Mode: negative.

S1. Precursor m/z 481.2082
1) [59.013] 0.087
2) [61.987] 0.049
3) [166.026] 0.085
4) [179.034] 0.097
5) [180.042] 0.057
6) [191.034] 0.204
7) [205.050] 0.045 [C11H9O4-]
8) [220.074] 0.061
9) [277.144] 0.053
10) [319.155] 1.000 [C18H23O5-]
11) [320.158] 0.058
12) [343.154] 0.056
13) [361.165] 0.092
14) [481.208] 0.105 [C24H33O10- precursor]
ID: C24H33O10-; most likely C24H34O10 as [M-H]-. No structure assigned. Confidence 0.91. Energy setting: 27.5.

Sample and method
Source given for the study: Citrus trifoliata
Mass spectrometer: Q Exactive
Title: Reference metabolome of Citrus trifoliata, several tissues, redundant spectra removed
